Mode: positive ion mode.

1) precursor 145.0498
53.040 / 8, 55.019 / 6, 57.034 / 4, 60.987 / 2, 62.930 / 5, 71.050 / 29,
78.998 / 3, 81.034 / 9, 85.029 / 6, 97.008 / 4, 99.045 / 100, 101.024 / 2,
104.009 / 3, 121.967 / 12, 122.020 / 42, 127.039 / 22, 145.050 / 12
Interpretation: Ion formula C6H9O4+; adduct and structure open. (p = 1.00). Elutes at 130 s.
Fragment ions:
  145.050: precursor
  127.039: C6H7O3+ loss of H2O
  99.045: C5H7O2+ loss of CH2O2
  85.029: C4H5O2+ loss of C2H4O2
  81.034: C5H5O+ loss of CH2O2 + H2O
  71.050: C4H7O+ loss of C2H2O3
  55.019: C3H3O+ loss of C3H6O3
  53.040: C4H5+ loss of C2H4O4

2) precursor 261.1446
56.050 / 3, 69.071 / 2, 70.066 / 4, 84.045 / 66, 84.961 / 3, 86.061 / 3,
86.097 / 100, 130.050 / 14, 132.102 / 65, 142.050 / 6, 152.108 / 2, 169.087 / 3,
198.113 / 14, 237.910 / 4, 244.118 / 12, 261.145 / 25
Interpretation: Neutral formula C11H20N2O5 ([M+H]+); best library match gamma-Glutamylleucine, SMILES CC(C)CC(NC(=O)CCC(N)C(=O)O)C(=O)O. No standard was run, so an isomer is possible. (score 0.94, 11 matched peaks). Elutes at 116 s.
Fragment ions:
  261.145: precursor
  198.113: C10H16NO3+ loss of CH5NO2
  169.087: C9H13O3+ loss of C2H8N2O2
  152.108: C9H14NO+
  142.050: C6H8NO3+
  132.102: C6H14NO2+
  130.050: C5H8NO3+
  86.097: C5H12N+
  86.061: C4H8NO+
  84.045: C4H6NO+
  56.050: C3H6N+

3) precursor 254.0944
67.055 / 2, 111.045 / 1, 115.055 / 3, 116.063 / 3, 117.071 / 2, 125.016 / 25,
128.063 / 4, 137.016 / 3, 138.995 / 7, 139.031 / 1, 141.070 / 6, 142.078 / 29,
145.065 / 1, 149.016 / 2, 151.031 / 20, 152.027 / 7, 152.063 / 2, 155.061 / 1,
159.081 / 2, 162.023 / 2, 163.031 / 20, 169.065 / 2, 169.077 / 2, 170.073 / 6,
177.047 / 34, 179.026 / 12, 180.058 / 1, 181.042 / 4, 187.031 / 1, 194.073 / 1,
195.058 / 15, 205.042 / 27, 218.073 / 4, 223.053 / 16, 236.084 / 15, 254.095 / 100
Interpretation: Ion C13H17ClNO2+, likely [M+H]+ of C13H16ClNO2; structure open. (p = 0.95). Elutes at 112 s.
Candidates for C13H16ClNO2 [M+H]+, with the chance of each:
  Cyclohexanone, 2-(2-chlorophenyl)-6-hydroxy-2-(methylamino), CNC1(c2ccccc2Cl)CCCC(O)C1=O (0.29)
  CNC1(c2ccccc2Cl)CCC(O)CC1=O (0.18)
  4-Hydroxyketamine, CNC1(c2ccccc2Cl)CC(O)CCC1=O (0.13)
  not listed (0.40)
Fragment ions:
  254.095: precursor
  236.084: C13H15ClNO+ loss of H2O
  223.053: C12H12ClO2+ loss of CH5N
  205.042: C12H10ClO+ loss of CH7NO
  195.058: C11H12ClO+ loss of C2H5NO
  181.042: C10H10ClO+ loss of C3H7NO
  179.026: C10H8ClO+ loss of C3H9NO
  177.047: C11H10Cl+ loss of C2H7NO2
  170.073: C9H13ClN+ loss of C4H4O2
  163.031: C10H8Cl+ loss of C3H9NO2
  159.081: C11H11O+ loss of C2H6ClNO
  152.027: C8H7ClN+
  151.031: C9H8Cl+
  149.016: C9H6Cl+
  145.065: C10H9O+
  142.078: C11H10+•
  141.070: C11H9+
  138.995: C7H4ClO+
  137.016: C8H6Cl+
  128.063: C10H8+•
  125.016: C7H6Cl+
  117.071: C9H9+
  115.055: C9H7+
  67.055: C5H7+

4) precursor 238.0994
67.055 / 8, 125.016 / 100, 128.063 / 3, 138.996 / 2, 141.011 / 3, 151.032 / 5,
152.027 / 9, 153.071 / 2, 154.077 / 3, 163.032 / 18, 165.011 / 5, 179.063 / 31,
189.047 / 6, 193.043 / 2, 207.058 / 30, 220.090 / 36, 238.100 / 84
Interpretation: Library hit: Ketamine; C13H16ClNO; [M+H]+; CNC1(c2ccccc2Cl)CCCCC1=O. Elutes at 159 s.
Fragment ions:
  238.100: precursor
  220.090: C13H15ClN+ loss of H2O
  207.058: C12H12ClO+ loss of CH5N
  189.047: C12H10Cl+ loss of CH7NO
  179.063: C11H12Cl+ loss of C2H5NO
  165.011: C9H6ClO+ loss of C4H11N
  163.032: C10H8Cl+ loss of C3H9NO
  152.027: C8H7ClN+ loss of C5H10O
  151.032: C9H8Cl+ loss of C4H9NO
  141.011: C7H6ClO+ loss of C6H11N
  138.996: C7H4ClO+ loss of C6H13N
  125.016: C7H6Cl+ chlorobenzyl
  67.055: C5H7+

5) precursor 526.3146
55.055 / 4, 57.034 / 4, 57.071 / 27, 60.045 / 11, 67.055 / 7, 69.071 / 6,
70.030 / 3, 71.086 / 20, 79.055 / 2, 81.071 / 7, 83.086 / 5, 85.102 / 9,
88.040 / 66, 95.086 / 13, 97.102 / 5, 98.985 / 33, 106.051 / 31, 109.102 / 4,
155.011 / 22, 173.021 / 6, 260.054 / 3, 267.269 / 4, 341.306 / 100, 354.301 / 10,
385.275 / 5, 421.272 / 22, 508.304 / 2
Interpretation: Lipid LPS 18:0 (C24H48NO9P, [M+H]+); chains and positions are not fixed. (p = 0.95). Elutes at 160 s.
Fragment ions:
  385.275: C18H42O6P+
  354.301: C21H40NO3+
  341.306: C21H41O3+
  267.269: C18H35O+
  173.021: C3H10O6P+
  155.011: C3H8O5P+
  109.102: C8H13+
  106.051: C3H8NO3+
  98.985: H4O4P+
  97.102: C7H13+
  95.086: C7H11+
  88.040: C3H6NO2+
  85.102: C6H13+
  83.086: C6H11+
  81.071: C6H9+
  71.086: C5H11+
  69.071: C5H9+
  67.055: C5H7+
  60.045: C2H6NO+
  57.071: C4H9+
  57.034: C3H5O+

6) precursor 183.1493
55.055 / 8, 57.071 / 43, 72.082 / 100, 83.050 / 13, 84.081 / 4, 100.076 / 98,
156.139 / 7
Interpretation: Ion formula C10H19N2O+; adduct and structure open. (p = 1.00). Elutes at 152 s.
Fragment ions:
  156.139: C9H18NO+ loss of HCN
  100.076: C5H10NO+ loss of C5H9N
  83.050: C5H7O+
  72.082: C4H10N+
  57.071: C4H9+
  55.055: C4H7+

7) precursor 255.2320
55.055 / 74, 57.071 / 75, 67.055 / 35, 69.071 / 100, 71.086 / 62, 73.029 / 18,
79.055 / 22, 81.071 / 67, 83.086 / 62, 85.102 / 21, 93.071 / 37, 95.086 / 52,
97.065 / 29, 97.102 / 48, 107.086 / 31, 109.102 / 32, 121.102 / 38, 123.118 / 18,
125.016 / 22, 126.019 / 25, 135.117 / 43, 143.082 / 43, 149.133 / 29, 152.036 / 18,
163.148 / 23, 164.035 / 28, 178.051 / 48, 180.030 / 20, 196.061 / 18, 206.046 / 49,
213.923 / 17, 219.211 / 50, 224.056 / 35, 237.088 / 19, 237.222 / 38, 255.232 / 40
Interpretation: Ion formula C16H31O2+; adduct and structure open. Likely class: Fatty Acyls. (p = 1.00). Elutes at 115 s.
Fragment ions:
  255.232: precursor
  237.222: C16H29O+ loss of H2O
  135.117: C10H15+
  123.118: C9H15+
  121.102: C9H13+
  109.102: C8H13+
  107.086: C8H11+
  97.102: C7H13+
  97.065: C6H9O+
  95.086: C7H11+
  93.071: C7H9+
  85.102: C6H13+
  83.086: C6H11+
  81.071: C6H9+
  79.055: C6H7+
  73.029: C3H5O2+
  71.086: C5H11+
  69.071: C5H9+
  67.055: C5H7+
  57.071: C4H9+
  55.055: C4H7+

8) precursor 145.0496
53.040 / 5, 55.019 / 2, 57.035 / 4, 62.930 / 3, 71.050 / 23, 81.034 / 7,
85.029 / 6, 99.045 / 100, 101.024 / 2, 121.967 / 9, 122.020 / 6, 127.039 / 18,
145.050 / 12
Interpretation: Ion formula C6H9O4+; adduct and structure open. (p = 1.00). Elutes at 151 s.
Fragment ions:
  145.050: precursor
  127.039: C6H7O3+ loss of H2O
  99.045: C5H7O2+ loss of CH2O2
  85.029: C4H5O2+ loss of C2H4O2
  81.034: C5H5O+ loss of CH2O2 + H2O
  71.050: C4H7O+ loss of C2H2O3
  53.040: C4H5+ loss of C2H4O4

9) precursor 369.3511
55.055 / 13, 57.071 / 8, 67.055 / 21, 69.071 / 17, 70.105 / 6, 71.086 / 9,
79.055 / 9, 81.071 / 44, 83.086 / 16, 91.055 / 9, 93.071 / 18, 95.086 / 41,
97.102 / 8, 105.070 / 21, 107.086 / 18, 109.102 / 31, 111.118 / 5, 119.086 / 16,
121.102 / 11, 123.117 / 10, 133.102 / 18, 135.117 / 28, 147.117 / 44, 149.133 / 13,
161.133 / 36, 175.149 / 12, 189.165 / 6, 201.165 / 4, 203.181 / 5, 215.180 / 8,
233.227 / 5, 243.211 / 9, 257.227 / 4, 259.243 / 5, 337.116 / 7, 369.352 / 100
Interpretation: Ion formula C27H45+; adduct and structure open. (p = 1.00). Elutes at 157 s.
Fragment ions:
  369.352: precursor
  259.243: C19H31+
  257.227: C19H29+
  243.211: C18H27+
  233.227: C17H29+
  215.180: C16H23+
  203.181: C15H23+
  201.165: C15H21+
  189.165: C14H21+
  175.149: C13H19+
  161.133: C12H17+
  149.133: C11H17+
  147.117: C11H15+
  135.117: C10H15+
  133.102: C10H13+
  123.117: C9H15+
  121.102: C9H13+
  119.086: C9H11+
  111.118: C8H15+
  109.102: C8H13+
  107.086: C8H11+
  105.070: C8H9+
  97.102: C7H13+
  95.086: C7H11+
  93.071: C7H9+
  91.055: C7H7+
  83.086: C6H11+
  81.071: C6H9+
  79.055: C6H7+
  71.086: C5H11+
  69.071: C5H9+
  67.055: C5H7+
  57.071: C4H9+
  55.055: C4H7+

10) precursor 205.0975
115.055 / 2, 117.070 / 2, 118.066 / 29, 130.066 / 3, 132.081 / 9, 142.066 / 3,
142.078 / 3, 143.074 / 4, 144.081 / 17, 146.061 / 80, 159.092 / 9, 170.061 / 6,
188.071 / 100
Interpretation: [M+H]+ of Tryptophan (C11H12N2O2); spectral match. NC(Cc1c[nH]c2ccccc12)C(=O)O Alternative with the same formula: O=C(O)CNCc1c[nH]c2ccccc12. Elutes at 123 s.
Fragment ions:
  188.071: C11H10NO2+ loss of NH3
  170.061: C11H8NO+ loss of H2O + NH3
  159.092: C10H11N2+ loss of CH2O2
  146.061: C9H8NO+ loss of C2H5NO
  144.081: C10H10N+ loss of CH3NO2
  142.066: C10H8N+ loss of CH5NO2
  132.081: C9H10N+ loss of C2H3NO2
  130.066: C9H8N+ loss of C2H5NO2
  118.066: C8H8N+ loss of C3H5NO2
  117.070: C9H9+ loss of C2H4N2O2
  115.055: C9H7+ loss of C2H6N2O2

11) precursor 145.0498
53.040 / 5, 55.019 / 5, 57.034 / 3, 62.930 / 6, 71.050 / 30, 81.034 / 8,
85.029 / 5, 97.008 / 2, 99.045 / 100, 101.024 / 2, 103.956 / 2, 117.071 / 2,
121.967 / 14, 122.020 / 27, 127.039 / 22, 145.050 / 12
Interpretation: Ion formula C6H9O4+; adduct and structure open. (p = 1.00). Elutes at 140 s.
Fragment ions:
  145.050: precursor
  127.039: C6H7O3+ loss of H2O
  99.045: C5H7O2+ loss of CH2O2
  85.029: C4H5O2+ loss of C2H4O2
  81.034: C5H5O+ loss of CH2O2 + H2O
  71.050: C4H7O+ loss of C2H2O3
  55.019: C3H3O+ loss of C3H6O3
  53.040: C4H5+ loss of C2H4O4

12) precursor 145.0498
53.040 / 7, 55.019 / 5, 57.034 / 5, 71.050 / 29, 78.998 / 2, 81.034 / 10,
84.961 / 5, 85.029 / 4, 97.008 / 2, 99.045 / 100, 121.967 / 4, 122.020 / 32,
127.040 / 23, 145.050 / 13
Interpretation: Ion formula C6H9O4+; adduct and structure open. (p = 1.00). Elutes at 119 s.
Fragment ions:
  145.050: precursor
  127.040: C6H7O3+ loss of H2O
  99.045: C5H7O2+ loss of CH2O2
  85.029: C4H5O2+ loss of C2H4O2
  81.034: C5H5O+ loss of CH2O2 + H2O
  71.050: C4H7O+ loss of C2H2O3
  57.034: C3H5O+ loss of C3H4O3
  55.019: C3H3O+ loss of C3H6O3
  53.040: C4H5+ loss of C2H4O4

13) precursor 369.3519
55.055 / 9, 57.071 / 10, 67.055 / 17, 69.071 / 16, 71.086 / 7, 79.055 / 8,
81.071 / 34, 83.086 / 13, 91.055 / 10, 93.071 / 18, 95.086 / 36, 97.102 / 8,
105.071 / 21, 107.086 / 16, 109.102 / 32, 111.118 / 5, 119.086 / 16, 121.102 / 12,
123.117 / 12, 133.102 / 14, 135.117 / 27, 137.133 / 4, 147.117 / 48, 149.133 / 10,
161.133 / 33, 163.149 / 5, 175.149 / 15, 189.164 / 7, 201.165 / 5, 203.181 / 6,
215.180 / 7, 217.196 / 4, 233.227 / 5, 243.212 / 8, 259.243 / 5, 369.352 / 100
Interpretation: Ion formula C27H45+; adduct and structure open. (p = 1.00). Elutes at 112 s.
Fragment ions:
  369.352: precursor
  259.243: C19H31+
  243.212: C18H27+
  217.196: C16H25+
  203.181: C15H23+
  201.165: C15H21+
  189.164: C14H21+
  175.149: C13H19+
  163.149: C12H19+
  161.133: C12H17+
  149.133: C11H17+
  147.117: C11H15+
  137.133: C10H17+
  135.117: C10H15+
  133.102: C10H13+
  123.117: C9H15+
  121.102: C9H13+
  119.086: C9H11+
  111.118: C8H15+
  109.102: C8H13+
  107.086: C8H11+
  105.071: C8H9+
  97.102: C7H13+
  95.086: C7H11+
  93.071: C7H9+
  91.055: C7H7+
  83.086: C6H11+
  81.071: C6H9+
  79.055: C6H7+
  71.086: C5H11+
  69.071: C5H9+
  67.055: C5H7+
  57.071: C4H9+
  55.055: C4H7+

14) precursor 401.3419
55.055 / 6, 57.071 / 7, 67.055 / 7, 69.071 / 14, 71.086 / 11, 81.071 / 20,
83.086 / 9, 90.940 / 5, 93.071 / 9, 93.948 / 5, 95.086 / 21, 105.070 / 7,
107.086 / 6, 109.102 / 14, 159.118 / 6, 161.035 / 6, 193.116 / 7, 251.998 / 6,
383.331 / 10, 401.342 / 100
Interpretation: Ion formula C27H45O2+; adduct and structure open. (p = 1.00). Elutes at 117 s.
Fragment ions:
  401.342: precursor
  159.118: C12H15+
  109.102: C8H13+
  107.086: C8H11+
  105.070: C8H9+
  95.086: C7H11+
  93.071: C7H9+
  83.086: C6H11+
  81.071: C6H9+
  71.086: C5H11+
  69.071: C5H9+
  67.055: C5H7+
  57.071: C4H9+
  55.055: C4H7+

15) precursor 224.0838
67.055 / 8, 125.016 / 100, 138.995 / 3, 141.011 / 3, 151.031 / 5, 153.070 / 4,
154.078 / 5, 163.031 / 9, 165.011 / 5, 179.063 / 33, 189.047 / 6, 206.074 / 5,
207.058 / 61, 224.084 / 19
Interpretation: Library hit: Norketamine; C12H14ClNO; [M+H]+; NC1(c2ccccc2Cl)CCCCC1=O. Elutes at 136 s.
Fragment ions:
  224.084: precursor
  207.058: C12H12ClO+ loss of NH3
  206.074: C12H13ClN+ loss of H2O
  189.047: C12H10Cl+ loss of H2O + NH3
  179.063: C11H12Cl+ loss of CH3NO
  165.011: C9H6ClO+ loss of C3H9N
  163.031: C10H8Cl+ loss of C2H7NO
  151.031: C9H8Cl+ loss of C3H7NO
  141.011: C7H6ClO+ loss of C5H9N
  138.995: C7H4ClO+ loss of C5H11N
  125.016: C7H6Cl+ chlorobenzyl
  67.055: C5H7+

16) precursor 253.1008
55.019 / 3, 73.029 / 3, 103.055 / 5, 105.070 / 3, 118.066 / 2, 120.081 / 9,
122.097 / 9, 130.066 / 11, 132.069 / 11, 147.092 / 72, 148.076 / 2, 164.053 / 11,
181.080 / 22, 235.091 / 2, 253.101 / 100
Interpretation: Ion C12H17N2O2S+, likely [M+H]+ of C12H16N2O2S; structure open. (p = 0.89). Elutes at 134 s.
Candidates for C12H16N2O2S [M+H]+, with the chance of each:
  Cc1cccc(C)c1N=C(N)SCCC(=O)O (in silico) (0.17)
  not listed (0.83)
Fragment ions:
  253.101: precursor
  181.080: C9H13N2S+ loss of C3H4O2
  164.053: C9H10NS+ loss of C3H7NO2
  147.092: C9H11N2+
  132.069: C8H8N2+•
  130.066: C9H8N+
  122.097: C8H12N+
  120.081: C8H10N+
  105.070: C8H9+
  103.055: C8H7+
  73.029: C3H5O2+

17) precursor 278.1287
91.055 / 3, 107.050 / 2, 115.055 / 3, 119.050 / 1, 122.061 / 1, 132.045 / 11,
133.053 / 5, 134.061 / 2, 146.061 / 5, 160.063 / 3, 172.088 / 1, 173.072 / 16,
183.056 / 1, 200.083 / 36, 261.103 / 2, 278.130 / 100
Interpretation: Formula C17H15N3O, ion [M+H]+. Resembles Coelenteramine (Nc1ncc(-c2ccc(O)cc2)nc1Cc1ccccc1) but not peak for peak; possibly an isomer. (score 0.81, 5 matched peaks). Elutes at 158 s.
Fragment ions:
  278.130: precursor
  261.103: C17H13N2O+ loss of NH3
  200.083: C11H10N3O+ loss of C6H6
  173.072: C10H9N2O+
  146.061: C9H8NO+
  132.045: C8H6NO+

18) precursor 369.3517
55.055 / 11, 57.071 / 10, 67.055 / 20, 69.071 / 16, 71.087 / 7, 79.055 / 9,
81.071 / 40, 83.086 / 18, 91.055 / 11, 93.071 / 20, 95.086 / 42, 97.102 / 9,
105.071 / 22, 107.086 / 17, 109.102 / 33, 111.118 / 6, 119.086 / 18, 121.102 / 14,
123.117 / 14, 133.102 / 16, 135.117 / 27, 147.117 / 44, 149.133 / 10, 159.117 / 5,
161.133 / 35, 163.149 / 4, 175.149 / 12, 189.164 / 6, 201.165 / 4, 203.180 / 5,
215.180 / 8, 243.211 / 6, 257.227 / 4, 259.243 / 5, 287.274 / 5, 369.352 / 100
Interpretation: Ion formula C27H45+; adduct and structure open. (p = 1.00). Elutes at 123 s.
Fragment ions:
  369.352: precursor
  259.243: C19H31+
  257.227: C19H29+
  243.211: C18H27+
  215.180: C16H23+
  203.180: C15H23+
  201.165: C15H21+
  189.164: C14H21+
  175.149: C13H19+
  163.149: C12H19+
  161.133: C12H17+
  159.117: C12H15+
  149.133: C11H17+
  147.117: C11H15+
  135.117: C10H15+
  133.102: C10H13+
  123.117: C9H15+
  121.102: C9H13+
  119.086: C9H11+
  111.118: C8H15+
  109.102: C8H13+
  107.086: C8H11+
  105.071: C8H9+
  97.102: C7H13+
  95.086: C7H11+
  93.071: C7H9+
  91.055: C7H7+
  83.086: C6H11+
  81.071: C6H9+
  79.055: C6H7+
  71.087: C5H11+
  69.071: C5H9+
  67.055: C5H7+
  57.071: C4H9+
  55.055: C4H7+

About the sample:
Sample origin: Mus musculus
Instrument: Q Exactive Plus
Study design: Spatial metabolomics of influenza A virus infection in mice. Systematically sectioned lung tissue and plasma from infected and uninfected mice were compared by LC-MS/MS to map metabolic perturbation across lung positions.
Latitude and longitude as deposited: 35.19 N, 97.44 W
Method: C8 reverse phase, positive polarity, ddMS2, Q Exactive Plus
Treatment: influenza A virus infection
Health: influenza
Material: plasma
Extract: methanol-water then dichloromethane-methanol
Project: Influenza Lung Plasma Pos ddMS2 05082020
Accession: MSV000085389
